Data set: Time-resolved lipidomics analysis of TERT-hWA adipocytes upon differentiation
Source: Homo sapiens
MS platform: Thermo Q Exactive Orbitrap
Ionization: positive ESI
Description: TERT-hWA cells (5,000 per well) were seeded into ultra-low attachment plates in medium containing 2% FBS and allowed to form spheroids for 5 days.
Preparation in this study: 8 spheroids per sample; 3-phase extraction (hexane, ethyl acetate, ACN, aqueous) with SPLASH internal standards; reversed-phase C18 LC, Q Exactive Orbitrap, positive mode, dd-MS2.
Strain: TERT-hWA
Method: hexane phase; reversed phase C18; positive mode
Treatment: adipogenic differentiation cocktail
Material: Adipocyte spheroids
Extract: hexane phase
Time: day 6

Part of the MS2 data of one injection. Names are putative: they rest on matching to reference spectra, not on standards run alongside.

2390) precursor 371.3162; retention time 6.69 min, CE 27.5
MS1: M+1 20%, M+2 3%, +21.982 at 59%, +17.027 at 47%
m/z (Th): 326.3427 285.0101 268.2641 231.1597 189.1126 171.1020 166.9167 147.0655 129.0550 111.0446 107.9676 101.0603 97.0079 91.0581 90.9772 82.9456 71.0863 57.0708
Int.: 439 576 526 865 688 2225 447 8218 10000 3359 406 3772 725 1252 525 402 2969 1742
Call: Formula C22H42O4, ion [M+H]+. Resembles Di(2-ethylhexyl) adipate (CCCCC(CC)COC(=O)CCCCC(=O)OCC(CC)CCCC) but not peak for peak; possibly an isomer.
Peaks: 147.0655 C6H11O4+ | 129.0550 C6H9O3+ | 111.0446 C6H7O2+ | 101.0603 C5H9O2+ | 71.0863 C5H11+ | 57.0708 C4H9+

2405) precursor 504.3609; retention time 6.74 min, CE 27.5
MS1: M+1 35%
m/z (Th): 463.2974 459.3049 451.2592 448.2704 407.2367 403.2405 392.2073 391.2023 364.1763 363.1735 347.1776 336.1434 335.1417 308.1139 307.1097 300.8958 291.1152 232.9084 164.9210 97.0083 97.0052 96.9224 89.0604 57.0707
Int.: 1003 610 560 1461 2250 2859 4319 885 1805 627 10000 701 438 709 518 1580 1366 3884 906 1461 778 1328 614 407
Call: No annotation.

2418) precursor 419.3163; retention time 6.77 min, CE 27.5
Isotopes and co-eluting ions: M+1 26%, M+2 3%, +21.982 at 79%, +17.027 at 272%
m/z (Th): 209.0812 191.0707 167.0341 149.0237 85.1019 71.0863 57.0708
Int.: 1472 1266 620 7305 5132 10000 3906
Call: Formula only (level 4): C26H42O4, [M+H]+.
Peaks: 209.0812 C11H13O4+ | 191.0707 C11H11O3+ | 167.0341 C8H7O4+ | 149.0237 C8H5O3+ | 85.1019 C6H13+ | 71.0863 C5H11+ | 57.0708 C4H9+

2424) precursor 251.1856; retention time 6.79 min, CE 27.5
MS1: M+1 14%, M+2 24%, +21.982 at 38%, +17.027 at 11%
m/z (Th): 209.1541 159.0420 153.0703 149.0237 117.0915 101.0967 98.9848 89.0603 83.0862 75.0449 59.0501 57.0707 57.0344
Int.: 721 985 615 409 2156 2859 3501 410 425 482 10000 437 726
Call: C12H27O5+; most likely C12H26O5 as [M+H]+. No structure assigned.
Possible structures for C12H26O5 [M+H]+ (probability): Tetrapropylene glycol, CC(O)COC(C)COC(C)COC(C)CO (31%) | 1-[2-[2-(2-hydroxypropoxy)propoxy]propoxy]propan-2-ol, CC(O)COCC(C)OCC(C)OCC(C)O (6%) | 3-[3-[3-(3-hydroxypropoxy)propoxy]propoxy]propan-1-ol, OCCCOCCCOCCCOCCCO (5%) | CC(O)COC(C)COCC(C)OCC(C)O (3%) | other (55%)
Peaks: 117.0915 C6H13O2+ | 101.0967 C6H13O+ | 89.0603 C4H9O2+ | 83.0862 C6H11+ | 75.0449 C3H7O2+ | 59.0501 C3H7O+ | 57.0707 C4H9+ | 57.0344 C3H5O+

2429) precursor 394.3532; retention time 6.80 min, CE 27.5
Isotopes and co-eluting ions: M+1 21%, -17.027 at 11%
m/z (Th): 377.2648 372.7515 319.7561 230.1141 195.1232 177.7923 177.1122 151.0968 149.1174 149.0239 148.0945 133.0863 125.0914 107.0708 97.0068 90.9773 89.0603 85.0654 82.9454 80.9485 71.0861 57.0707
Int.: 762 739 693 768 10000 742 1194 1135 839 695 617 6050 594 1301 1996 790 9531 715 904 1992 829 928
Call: C21H48NO5+; most likely C21H44O5 as [M+NH4]+. No structure assigned.
Possible structures for C21H44O5 [M+NH4]+ (probability): 2-[2-[2-(2-tridecoxyethoxy)ethoxy]ethoxy]ethanol, CCCCCCCCCCCCCOCCOCCOCCOCCO (13%) | 2-[2-[2-(2-tridecan-7-yloxyethoxy)ethoxy]ethoxy]ethanol, CCCCCCC(CCCCCC)OCCOCCOCCOCCO (6%) | CCCCCCCCCCCC(C)OCCOCCOCCOCCO (in silico) (4%) | other (77%)
Peaks: 195.1232 C8H19O5+ | 151.0968 C6H15O4+ | 149.1174 C7H17O3+ | 107.0708 C4H11O3+ | 85.0654 C5H9O+ | 71.0861 C5H11+ | 57.0707 C4H9+

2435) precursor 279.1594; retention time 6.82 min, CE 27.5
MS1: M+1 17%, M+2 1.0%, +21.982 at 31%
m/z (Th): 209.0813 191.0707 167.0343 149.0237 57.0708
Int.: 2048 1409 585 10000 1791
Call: C16H23O4+; most likely C16H22O4 as [M+H]+. No structure assigned.
Possible structures for C16H22O4 [M+H]+ (probability): 2-O-pentan-2-yl 1-O-propyl benzene-1,2-dicarboxylate, CCCOC(=O)c1ccccc1C(=O)OC(C)CCC (6%) | Dibutyl phthalate, CCCCOC(=O)c1ccccc1C(=O)OCCCC (4%) | Diisobutyl phthalate, CC(C)COC(=O)c1ccccc1C(=O)OCC(C)C (3%) | other (87%)
Peaks: 209.0813 C11H13O4+ | 191.0707 C11H11O3+ | 167.0343 C8H7O4+ | 149.0237 C8H5O3+ | 57.0708 C4H9+

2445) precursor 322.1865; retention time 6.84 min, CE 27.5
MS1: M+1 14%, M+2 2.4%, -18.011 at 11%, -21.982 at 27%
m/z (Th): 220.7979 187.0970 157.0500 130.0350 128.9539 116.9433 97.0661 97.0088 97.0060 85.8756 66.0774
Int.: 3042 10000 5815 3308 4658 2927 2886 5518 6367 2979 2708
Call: Unassigned.

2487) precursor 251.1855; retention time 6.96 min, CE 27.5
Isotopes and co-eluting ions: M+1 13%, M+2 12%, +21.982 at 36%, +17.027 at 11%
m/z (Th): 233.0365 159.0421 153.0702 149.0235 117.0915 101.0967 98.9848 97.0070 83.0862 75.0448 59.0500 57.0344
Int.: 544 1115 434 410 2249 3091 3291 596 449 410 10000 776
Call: C12H27O5+; most likely C12H26O5 as [M+H]+. No structure assigned.
Possible structures for C12H26O5 [M+H]+ (probability): Tetrapropylene glycol, CC(O)COC(C)COC(C)COC(C)CO (31%) | 1-[2-[2-(2-hydroxypropoxy)propoxy]propoxy]propan-2-ol, CC(O)COCC(C)OCC(C)OCC(C)O (6%) | 3-[3-[3-(3-hydroxypropoxy)propoxy]propoxy]propan-1-ol, OCCCOCCCOCCCOCCCO (5%) | CC(O)COC(C)COCC(C)OCC(C)O (3%) | other (55%)
Peaks: 117.0915 C6H13O2+ | 101.0967 C6H13O+ | 83.0862 C6H11+ | 75.0448 C3H7O2+ | 59.0500 C3H7O+ | 57.0344 C3H5O+

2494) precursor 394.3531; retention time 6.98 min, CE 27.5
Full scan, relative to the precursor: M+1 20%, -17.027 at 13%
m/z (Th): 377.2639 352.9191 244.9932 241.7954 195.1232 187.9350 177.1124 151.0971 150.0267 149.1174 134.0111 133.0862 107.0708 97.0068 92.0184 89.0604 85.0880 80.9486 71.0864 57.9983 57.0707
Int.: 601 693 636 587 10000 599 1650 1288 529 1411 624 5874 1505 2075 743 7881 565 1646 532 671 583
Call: C21H48NO5+; most likely C21H44O5 as [M+NH4]+. No structure assigned.
Possible structures for C21H44O5 [M+NH4]+ (probability): 2-[2-[2-(2-tridecoxyethoxy)ethoxy]ethoxy]ethanol, CCCCCCCCCCCCCOCCOCCOCCOCCO (13%) | 2-[2-[2-(2-tridecan-7-yloxyethoxy)ethoxy]ethoxy]ethanol, CCCCCCC(CCCCCC)OCCOCCOCCOCCO (6%) | CCCCCCCCCCCC(C)OCCOCCOCCOCCO (in silico) (4%) | other (77%)
Peaks: 195.1232 C8H19O5+ | 151.0971 C6H15O4+ | 149.1174 C7H17O3+ | 107.0708 C4H11O3+ | 71.0864 C5H11+ | 57.0707 C4H9+

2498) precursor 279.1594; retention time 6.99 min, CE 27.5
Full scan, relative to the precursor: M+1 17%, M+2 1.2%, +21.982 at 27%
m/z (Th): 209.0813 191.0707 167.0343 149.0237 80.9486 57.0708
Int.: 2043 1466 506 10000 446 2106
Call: C16H23O4+; most likely C16H22O4 as [M+H]+. No structure assigned. Class: Benzene and substituted derivatives.
Possible structures for C16H22O4 [M+H]+ (probability): 2-O-pentan-2-yl 1-O-propyl benzene-1,2-dicarboxylate, CCCOC(=O)c1ccccc1C(=O)OC(C)CCC (6%) | Dibutyl phthalate, CCCCOC(=O)c1ccccc1C(=O)OCCCC (4%) | Diisobutyl phthalate, CC(C)COC(=O)c1ccccc1C(=O)OCC(C)C (3%) | other (87%)
Peaks: 209.0813 C11H13O4+ | 191.0707 C11H11O3+ | 167.0343 C8H7O4+ | 149.0237 C8H5O3+ | 57.0708 C4H9+

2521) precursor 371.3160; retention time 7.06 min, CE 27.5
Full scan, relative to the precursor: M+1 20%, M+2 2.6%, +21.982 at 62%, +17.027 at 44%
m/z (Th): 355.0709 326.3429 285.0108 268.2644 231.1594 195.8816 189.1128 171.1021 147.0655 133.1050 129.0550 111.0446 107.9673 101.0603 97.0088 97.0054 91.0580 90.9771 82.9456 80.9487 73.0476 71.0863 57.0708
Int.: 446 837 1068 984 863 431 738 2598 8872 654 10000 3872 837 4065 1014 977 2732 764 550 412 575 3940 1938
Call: [M+H]+ of C22H42O4. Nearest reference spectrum Di(2-ethylhexyl) adipate, CCCCC(CC)COC(=O)CCCCC(=O)OCC(CC)CCCC; the fit is partial, so an isomer is as likely.
Peaks: 147.0655 C6H11O4+ | 129.0550 C6H9O3+ | 111.0446 C6H7O2+ | 101.0603 C5H9O2+ | 71.0863 C5H11+ | 57.0708 C4H9+

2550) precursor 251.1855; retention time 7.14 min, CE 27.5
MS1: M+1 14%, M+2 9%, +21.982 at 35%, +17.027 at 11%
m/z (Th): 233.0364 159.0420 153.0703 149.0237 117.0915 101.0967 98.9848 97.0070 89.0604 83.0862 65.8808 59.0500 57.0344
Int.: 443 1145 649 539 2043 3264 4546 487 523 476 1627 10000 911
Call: C12H27O5+; most likely C12H26O5 as [M+H]+. No structure assigned.
Possible structures for C12H26O5 [M+H]+ (probability): Tetrapropylene glycol, CC(O)COC(C)COC(C)COC(C)CO (31%) | 1-[2-[2-(2-hydroxypropoxy)propoxy]propoxy]propan-2-ol, CC(O)COCC(C)OCC(C)OCC(C)O (6%) | 3-[3-[3-(3-hydroxypropoxy)propoxy]propoxy]propan-1-ol, OCCCOCCCOCCCOCCCO (5%) | CC(O)COC(C)COCC(C)OCC(C)O (3%) | other (55%)
Peaks: 117.0915 C6H13O2+ | 101.0967 C6H13O+ | 89.0604 C4H9O2+ | 83.0862 C6H11+ | 59.0500 C3H7O+ | 57.0344 C3H5O+

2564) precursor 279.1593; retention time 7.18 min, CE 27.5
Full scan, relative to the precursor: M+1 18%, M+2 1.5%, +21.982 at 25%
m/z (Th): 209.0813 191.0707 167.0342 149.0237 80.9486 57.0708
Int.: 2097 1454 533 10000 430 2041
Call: C16H23O4+; most likely C16H22O4 as [M+H]+. No structure assigned.
Possible structures for C16H22O4 [M+H]+ (probability): 2-O-pentan-2-yl 1-O-propyl benzene-1,2-dicarboxylate, CCCOC(=O)c1ccccc1C(=O)OC(C)CCC (6%) | Dibutyl phthalate, CCCCOC(=O)c1ccccc1C(=O)OCCCC (4%) | Diisobutyl phthalate, CC(C)COC(=O)c1ccccc1C(=O)OCC(C)C (3%) | other (87%)
Peaks: 209.0813 C11H13O4+ | 191.0707 C11H11O3+ | 167.0342 C8H7O4+ | 149.0237 C8H5O3+ | 57.0708 C4H9+

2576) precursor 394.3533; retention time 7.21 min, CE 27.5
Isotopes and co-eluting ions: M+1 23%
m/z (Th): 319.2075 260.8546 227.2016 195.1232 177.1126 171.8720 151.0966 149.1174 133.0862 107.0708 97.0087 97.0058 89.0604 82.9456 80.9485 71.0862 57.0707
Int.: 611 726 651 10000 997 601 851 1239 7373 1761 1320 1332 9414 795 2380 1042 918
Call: C21H48NO5+; most likely C21H44O5 as [M+NH4]+. No structure assigned.
Possible structures for C21H44O5 [M+NH4]+ (probability): 2-[2-[2-(2-tridecoxyethoxy)ethoxy]ethoxy]ethanol, CCCCCCCCCCCCCOCCOCCOCCOCCO (30%) | 2-[2-[2-[2-(11-methyldodecoxy)ethoxy]ethoxy]ethoxy]ethanol, CC(C)CCCCCCCCCCOCCOCCOCCOCCO (5%) | other (65%)
Peaks: 195.1232 C8H19O5+ | 151.0966 C6H15O4+ | 149.1174 C7H17O3+ | 107.0708 C4H11O3+ | 71.0862 C5H11+ | 57.0707 C4H9+

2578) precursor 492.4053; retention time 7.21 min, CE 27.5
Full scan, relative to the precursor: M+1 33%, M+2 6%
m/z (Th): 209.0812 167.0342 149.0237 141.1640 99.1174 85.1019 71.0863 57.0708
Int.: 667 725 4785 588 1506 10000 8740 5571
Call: C30H54NO4+; most likely C30H50O4 as [M+NH4]+. No structure assigned. Class: Benzene and substituted derivatives.
Possible structures for C30H50O4 [M+NH4]+ (probability): Diundecyl phthalate, CCCCCCCCCCCOC(=O)c1ccccc1C(=O)OCCCCCCCCCCC (15%) | bis(9-methyldecyl) benzene-1,2-dicarboxylate, CC(C)CCCCCCCCOC(=O)c1ccccc1C(=O)OCCCCCCCCC(C)C (11%) | 1-O-decyl 2-O-dodecyl benzene-1,2-dicarboxylate, CCCCCCCCCCCCOC(=O)c1ccccc1C(=O)OCCCCCCCCCC (4%) | other (70%)
Peaks: 209.0812 C11H13O4+ | 167.0342 C8H7O4+ | 149.0237 C8H5O3+ | 141.1640 C10H21+ | 99.1174 C7H15+ | 85.1019 C6H13+ | 71.0863 C5H11+ | 57.0708 C4H9+

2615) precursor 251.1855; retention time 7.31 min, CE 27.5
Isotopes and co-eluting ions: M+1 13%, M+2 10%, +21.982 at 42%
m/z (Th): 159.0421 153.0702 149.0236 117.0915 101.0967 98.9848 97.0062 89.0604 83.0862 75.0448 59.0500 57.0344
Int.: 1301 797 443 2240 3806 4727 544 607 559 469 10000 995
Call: C12H27O5+; most likely C12H26O5 as [M+H]+. No structure assigned.
Possible structures for C12H26O5 [M+H]+ (probability): Tetrapropylene glycol, CC(O)COC(C)COC(C)COC(C)CO (31%) | 1-[2-[2-(2-hydroxypropoxy)propoxy]propoxy]propan-2-ol, CC(O)COCC(C)OCC(C)OCC(C)O (6%) | 3-[3-[3-(3-hydroxypropoxy)propoxy]propoxy]propan-1-ol, OCCCOCCCOCCCOCCCO (5%) | CC(O)COC(C)COCC(C)OCC(C)O (3%) | other (55%)
Peaks: 117.0915 C6H13O2+ | 101.0967 C6H13O+ | 89.0604 C4H9O2+ | 83.0862 C6H11+ | 75.0448 C3H7O2+ | 59.0500 C3H7O+ | 57.0344 C3H5O+

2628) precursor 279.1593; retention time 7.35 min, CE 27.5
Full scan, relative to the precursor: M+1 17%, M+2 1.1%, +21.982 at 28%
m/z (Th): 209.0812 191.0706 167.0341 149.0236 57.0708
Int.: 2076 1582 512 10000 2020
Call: C16H23O4+; most likely C16H22O4 as [M+H]+. No structure assigned.
Possible structures for C16H22O4 [M+H]+ (probability): 2-O-pentan-2-yl 1-O-propyl benzene-1,2-dicarboxylate, CCCOC(=O)c1ccccc1C(=O)OC(C)CCC (6%) | Dibutyl phthalate, CCCCOC(=O)c1ccccc1C(=O)OCCCC (4%) | Diisobutyl phthalate, CC(C)COC(=O)c1ccccc1C(=O)OCC(C)C (3%) | other (87%)
Peaks: 209.0812 C11H13O4+ | 191.0706 C11H11O3+ | 167.0341 C8H7O4+ | 149.0236 C8H5O3+ | 57.0708 C4H9+

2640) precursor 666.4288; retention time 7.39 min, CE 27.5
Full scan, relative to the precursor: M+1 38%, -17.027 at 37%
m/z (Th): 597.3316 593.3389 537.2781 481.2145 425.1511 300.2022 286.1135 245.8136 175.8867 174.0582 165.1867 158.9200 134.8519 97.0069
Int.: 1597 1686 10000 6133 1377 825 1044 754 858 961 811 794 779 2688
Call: Unknown.

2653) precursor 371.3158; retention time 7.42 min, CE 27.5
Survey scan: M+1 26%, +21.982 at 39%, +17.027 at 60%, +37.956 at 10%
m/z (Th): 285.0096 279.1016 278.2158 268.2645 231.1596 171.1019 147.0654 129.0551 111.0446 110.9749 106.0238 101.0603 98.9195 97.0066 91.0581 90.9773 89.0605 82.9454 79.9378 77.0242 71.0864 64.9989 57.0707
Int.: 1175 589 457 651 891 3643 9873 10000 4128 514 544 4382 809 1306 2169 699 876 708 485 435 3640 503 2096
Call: [M+H]+ of C22H42O4. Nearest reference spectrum Di(2-ethylhexyl) adipate, C(CCC)C(CC)COC(=O)CCCCC(=O)OCC(CC)CCCC; the fit is partial, so an isomer is as likely.
Peaks: 147.0654 C6H11O4+ | 129.0551 C6H9O3+ | 111.0446 C6H7O2+ | 101.0603 C5H9O2+ | 71.0864 C5H11+ | 57.0707 C4H9+

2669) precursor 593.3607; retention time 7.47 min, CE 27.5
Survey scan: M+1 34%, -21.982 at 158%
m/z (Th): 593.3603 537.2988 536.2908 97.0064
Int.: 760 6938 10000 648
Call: No annotation.
